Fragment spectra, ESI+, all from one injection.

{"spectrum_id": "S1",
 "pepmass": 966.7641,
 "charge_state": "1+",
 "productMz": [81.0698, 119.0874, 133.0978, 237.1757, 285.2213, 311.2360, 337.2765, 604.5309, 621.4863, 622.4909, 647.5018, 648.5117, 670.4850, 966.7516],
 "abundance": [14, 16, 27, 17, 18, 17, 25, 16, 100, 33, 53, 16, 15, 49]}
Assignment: The ion is C63H100NO6+. Estimated probability 0.99. Retention 450 s.
Assigned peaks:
966.7516 C63H100NO6+ (precursor)
670.4850 C44H64NO4+
648.5117 C46H66NO+
647.5018 C43H67O4+
621.4863 C41H65O4+
604.5309 C38H70NO4+
337.2765 C24H35N+•
311.2360 C22H31O+
285.2213 C20H29O+
81.0698 C6H9+

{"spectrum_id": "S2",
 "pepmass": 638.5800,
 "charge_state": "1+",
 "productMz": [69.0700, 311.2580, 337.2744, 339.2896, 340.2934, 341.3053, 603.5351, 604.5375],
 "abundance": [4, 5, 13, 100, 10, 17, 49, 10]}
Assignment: DG 18:1_18:1, C39H72O5, [M+NH4]+; diacylglycerol by its class-specific fragments. Retention 420 s.
Assigned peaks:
603.5351 C39H71O4+ (loss of H2O + NH3)
341.3053 C21H41O3+
339.2896 C21H39O3+
337.2744 C21H37O3+
311.2580 C19H35O3+
69.0700 C5H9+

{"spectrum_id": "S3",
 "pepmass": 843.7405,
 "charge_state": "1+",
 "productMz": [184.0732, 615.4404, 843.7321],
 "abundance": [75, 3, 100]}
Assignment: sphingomyelin; SM 44:1;O2; C49H99N2O6P; [M+H]+. Retention 445 s.
Assigned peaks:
843.7321 C49H100N2O6P+ (precursor)
184.0732 C5H15NO4P+

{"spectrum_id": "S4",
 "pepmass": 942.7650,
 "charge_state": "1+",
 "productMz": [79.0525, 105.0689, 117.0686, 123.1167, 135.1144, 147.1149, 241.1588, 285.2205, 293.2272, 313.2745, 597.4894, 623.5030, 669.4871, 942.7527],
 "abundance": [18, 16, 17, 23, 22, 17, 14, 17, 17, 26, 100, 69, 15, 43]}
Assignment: Level 3: TG 58:11 | C61H96O6 | [M+NH4]+. Retention 457 s.
Assigned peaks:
942.7527 C61H100NO6+ (precursor)
669.4871 C45H65O4+
623.5030 C41H67O4+
597.4894 C39H65O4+
313.2745 C19H37O3+
293.2272 C22H29+
285.2205 C20H29O+
241.1588 C17H21O+
123.1167 C9H15+
105.0689 C8H9+

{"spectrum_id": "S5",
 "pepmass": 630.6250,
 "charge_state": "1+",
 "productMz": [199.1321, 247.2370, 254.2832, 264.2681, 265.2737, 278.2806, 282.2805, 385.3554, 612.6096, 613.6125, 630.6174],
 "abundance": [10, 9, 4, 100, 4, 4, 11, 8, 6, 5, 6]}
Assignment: Head-group and chain ions give ceramide: Cer 18:1;O2/24:1, C42H81NO3, [M+H-H2O]+. Retention 435 s.
Assigned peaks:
630.6174 C42H80NO2+ (precursor)
612.6096 C42H78NO+ (loss of H2O)
282.2805 C18H36NO+
264.2681 C18H34N+
254.2832 C17H36N+

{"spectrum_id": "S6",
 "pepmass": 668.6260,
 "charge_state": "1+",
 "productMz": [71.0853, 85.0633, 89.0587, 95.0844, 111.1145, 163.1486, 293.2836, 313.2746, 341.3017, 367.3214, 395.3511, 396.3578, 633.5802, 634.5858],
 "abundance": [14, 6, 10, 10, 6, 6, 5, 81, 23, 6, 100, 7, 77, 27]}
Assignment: diacylglycerol; DG 16:0_22:1; C41H78O5; [M+NH4]+. Retention 443 s.
Assigned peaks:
633.5802 C41H77O4+ (loss of H2O + NH3)
395.3511 C25H47O3+
367.3214 C23H43O3+
313.2746 C19H37O3+
293.2836 C20H37O+
163.1486 C12H19+
95.0844 C7H11+
71.0853 C5H11+

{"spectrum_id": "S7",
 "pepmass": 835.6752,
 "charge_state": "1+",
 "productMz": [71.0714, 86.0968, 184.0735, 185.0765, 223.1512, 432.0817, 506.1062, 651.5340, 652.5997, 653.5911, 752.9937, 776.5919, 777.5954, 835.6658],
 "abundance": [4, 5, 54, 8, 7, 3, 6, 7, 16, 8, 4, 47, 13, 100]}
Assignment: The ion is C47H93N2NaO6P+. Likely class: Sphingolipids. Estimated probability 0.93. Retention 426 s.
Assigned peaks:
835.6658 C47H93N2NaO6P+ (precursor)
776.5919 C44H84NNaO6P+ (loss of C3H9N)
653.5911 C41H78N2NaO2+ (loss of C6H15O4P)
86.0968 C5H12N+

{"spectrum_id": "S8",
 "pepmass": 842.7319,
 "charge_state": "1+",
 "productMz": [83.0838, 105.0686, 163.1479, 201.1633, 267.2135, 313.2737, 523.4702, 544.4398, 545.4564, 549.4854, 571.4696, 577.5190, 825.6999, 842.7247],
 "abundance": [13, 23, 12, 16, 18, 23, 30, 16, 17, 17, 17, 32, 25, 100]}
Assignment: The ion is C53H96NO6+. Likely class: Glycerolipids. Estimated probability 1.00. Retention 463 s.
Assigned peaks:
842.7247 C53H96NO6+ (precursor)
825.6999 C53H93O6+ (loss of NH3)
577.5190 C37H69O4+
571.4696 C37H63O4+
549.4854 C35H65O4+
545.4564 C35H61O4+
523.4702 C33H63O4+
313.2737 C19H37O3+
201.1633 C15H21+
163.1479 C12H19+

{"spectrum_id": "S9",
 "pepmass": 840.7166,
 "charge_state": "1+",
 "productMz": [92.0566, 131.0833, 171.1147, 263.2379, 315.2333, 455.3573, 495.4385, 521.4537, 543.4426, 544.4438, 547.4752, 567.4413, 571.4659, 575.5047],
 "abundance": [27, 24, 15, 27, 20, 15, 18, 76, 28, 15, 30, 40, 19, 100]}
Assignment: The ion is C53H94NO6+. Estimated probability 0.94. Retention 455 s.
Assigned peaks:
575.5047 C37H67O4+
567.4413 C37H59O4+
547.4752 C38H61NO+•
543.4426 C35H59O4+
521.4537 C33H61O4+
495.4385 C31H59O4+
315.2333 C21H31O2+
263.2379 C18H31O+

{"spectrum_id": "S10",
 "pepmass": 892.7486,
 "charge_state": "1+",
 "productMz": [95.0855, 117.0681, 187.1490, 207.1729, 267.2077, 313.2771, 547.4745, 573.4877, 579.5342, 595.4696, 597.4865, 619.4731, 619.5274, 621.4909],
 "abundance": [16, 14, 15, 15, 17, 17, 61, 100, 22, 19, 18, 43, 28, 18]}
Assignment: The ion is C57H98NO6+. Estimated probability 0.95. Retention 459 s.
Assigned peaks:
621.4909 C41H65O4+
619.5274 C39H71O5+
619.4731 C41H63O4+
597.4865 C39H65O4+
595.4696 C39H63O4+
579.5342 C37H71O4+
573.4877 C37H65O4+
313.2771 C22H35N+•
207.1729 C14H23O+
187.1490 C14H19+
95.0855 C7H11+

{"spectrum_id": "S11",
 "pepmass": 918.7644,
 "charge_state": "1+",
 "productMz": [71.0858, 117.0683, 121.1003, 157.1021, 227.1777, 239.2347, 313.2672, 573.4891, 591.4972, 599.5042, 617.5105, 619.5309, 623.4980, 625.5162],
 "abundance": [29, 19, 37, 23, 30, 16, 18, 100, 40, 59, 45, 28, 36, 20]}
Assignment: [M+NH4]+ of TG 56:9, C59H96O6 (rule-based lipid annotation). Retention 461 s.
Assigned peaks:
625.5162 C41H69O4+
619.5309 C39H71O5+
617.5105 C39H69O5+
599.5042 C39H67O4+
591.4972 C37H67O5+
573.4891 C37H65O4+
227.1777 C17H23+
157.1021 C12H13+
121.1003 C9H13+
71.0858 C5H11+

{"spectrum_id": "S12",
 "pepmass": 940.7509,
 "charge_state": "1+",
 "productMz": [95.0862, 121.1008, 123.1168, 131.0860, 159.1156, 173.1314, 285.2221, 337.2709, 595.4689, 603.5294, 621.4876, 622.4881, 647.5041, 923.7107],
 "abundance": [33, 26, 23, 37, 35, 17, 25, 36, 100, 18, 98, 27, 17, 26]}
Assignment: [M+NH4]+ of TG 58:12, C61H94O6 (rule-based lipid annotation). Retention 449 s.
Assigned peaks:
923.7107 C61H95O6+ (loss of NH3)
647.5041 C43H67O4+
621.4876 C41H65O4+
595.4689 C39H63O4+
285.2221 C20H29O+
173.1314 C13H17+
159.1156 C12H15+
131.0860 C10H11+
123.1168 C9H15+
121.1008 C9H13+
95.0862 C7H11+

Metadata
MS platform: 6560 Q-TOF LC/MS
Study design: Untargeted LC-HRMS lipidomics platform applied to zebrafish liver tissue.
Run type: pooled QC
Study: Lipidomics of zebrafish liver tissues
